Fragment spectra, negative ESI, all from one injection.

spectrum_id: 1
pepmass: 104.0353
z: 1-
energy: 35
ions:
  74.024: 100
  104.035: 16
C3H6NO3-; most likely C3H7NO3 as [M-H]-. No structure assigned. (p = 0.98). It comes off at 8.5 min.
Structure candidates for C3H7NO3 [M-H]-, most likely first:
- SERINE, NC(CO)C(=O)O, p=43%
- 2,3-dihydroxypropanamide, NC(=O)C(O)CO, p=5%
- none of these, p=52%

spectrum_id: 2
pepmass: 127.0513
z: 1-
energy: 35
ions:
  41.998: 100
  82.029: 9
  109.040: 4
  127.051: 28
Peaks explained: 82.029 C4H4NO-, 41.998 CNO-. Ion formula C5H7N2O2-; adduct and structure open. (p = 0.99). It comes off at 8.5 min.

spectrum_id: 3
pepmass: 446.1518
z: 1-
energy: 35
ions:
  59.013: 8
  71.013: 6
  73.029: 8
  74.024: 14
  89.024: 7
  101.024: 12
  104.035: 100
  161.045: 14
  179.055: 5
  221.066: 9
Fragment formulas: 161.045 C6H9O5-, 104.035 C3H6NO3-, 101.024 C4H5O3-, 74.024 C2H4NO2-. Best ion formula, uncertain: C15H28NO14-. (p = 0.50). It comes off at 8.5 min.

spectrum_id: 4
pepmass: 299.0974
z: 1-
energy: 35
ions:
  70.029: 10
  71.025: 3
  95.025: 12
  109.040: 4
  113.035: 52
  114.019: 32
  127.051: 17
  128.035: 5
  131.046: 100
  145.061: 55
Best formula C13H18FN2O3P as [M-H]-; not identified further. It comes off at 8.6 min.

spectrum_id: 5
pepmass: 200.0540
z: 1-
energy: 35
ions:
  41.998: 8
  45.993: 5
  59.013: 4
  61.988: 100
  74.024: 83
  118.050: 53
Ion formula C6H11NNaO5-; adduct and structure open. This ion alone may not settle the call. (p = 0.91). It comes off at 8.3 min.

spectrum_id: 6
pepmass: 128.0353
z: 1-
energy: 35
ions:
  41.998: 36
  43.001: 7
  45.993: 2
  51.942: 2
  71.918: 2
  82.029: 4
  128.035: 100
Fragments: 82.029 C4H4NO-, 41.998 CNO-. Ion formula C5H6NO3-; adduct and structure open. Likely class: Carboxylic acids and derivatives. (p = 1.00). It comes off at 8.5 min.

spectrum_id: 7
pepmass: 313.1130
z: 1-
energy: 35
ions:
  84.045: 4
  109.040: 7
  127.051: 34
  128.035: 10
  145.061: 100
Ion formula C10H18N4NaO6-; adduct and structure open. This ion alone may not settle the call. (p = 0.98). It comes off at 8.5 min.

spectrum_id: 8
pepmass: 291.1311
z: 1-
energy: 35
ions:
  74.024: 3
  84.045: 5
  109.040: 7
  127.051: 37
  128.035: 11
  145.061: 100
Main product ions: 145.061 C5H9N2O3-, 128.035 C5H6NO3-, 127.051 C5H7N2O2-, 109.040 C5H5N2O-. Ion formula C10H19N4O6-; adduct and structure open. Likely class: Carboxylic acids and derivatives. (p = 1.00). It comes off at 8.5 min.

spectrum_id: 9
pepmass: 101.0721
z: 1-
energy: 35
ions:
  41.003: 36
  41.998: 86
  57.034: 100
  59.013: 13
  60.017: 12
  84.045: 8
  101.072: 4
Main product ions: 84.045 C4H6NO-, 57.034 C3H5O-, 41.998 CNO-, 41.003 C2HO-. C4H9N2O-; most likely C4H10N2O as [M-H]-. No structure assigned. (p = 0.97). It comes off at 8.5 min.

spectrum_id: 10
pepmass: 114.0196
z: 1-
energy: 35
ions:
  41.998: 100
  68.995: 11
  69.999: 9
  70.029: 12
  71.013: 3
Main product ions: 70.029 C3H4NO-, 41.998 CNO-. Ion formula C4H4NO3-; adduct and structure open. (p = 0.99). It comes off at 8.6 min.

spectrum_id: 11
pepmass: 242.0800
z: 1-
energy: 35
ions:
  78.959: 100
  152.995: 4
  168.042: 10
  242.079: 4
Fragment formulas: 168.042 C4H11NO4P-, 78.959 O3P-. Ion formula C7H17NO6P-; adduct and structure open. Likely class: Organic phosphoric acids and derivatives. (p = 1.00). It comes off at 8.5 min.

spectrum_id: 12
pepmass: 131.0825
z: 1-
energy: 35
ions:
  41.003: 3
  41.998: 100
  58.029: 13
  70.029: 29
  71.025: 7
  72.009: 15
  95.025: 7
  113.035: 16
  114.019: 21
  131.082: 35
Fragment formulas: 70.029 C3H4NO-, 41.998 CNO-. Ion formula C5H11N2O2-; adduct and structure open. (p = 0.99). It comes off at 8.7 min.

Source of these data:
Organism or sample type: Homo sapiens
Instrument: Thermo Orbitrap Fusion Lumos Tribrid
Clinical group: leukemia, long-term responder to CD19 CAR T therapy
Material: bone marrow serum
Treatment: CD19 CAR T cell therapy
Time: day 28 after CAR T infusion
Method: HILIC negative
Run details: sample source: Bone marrow serum
Project: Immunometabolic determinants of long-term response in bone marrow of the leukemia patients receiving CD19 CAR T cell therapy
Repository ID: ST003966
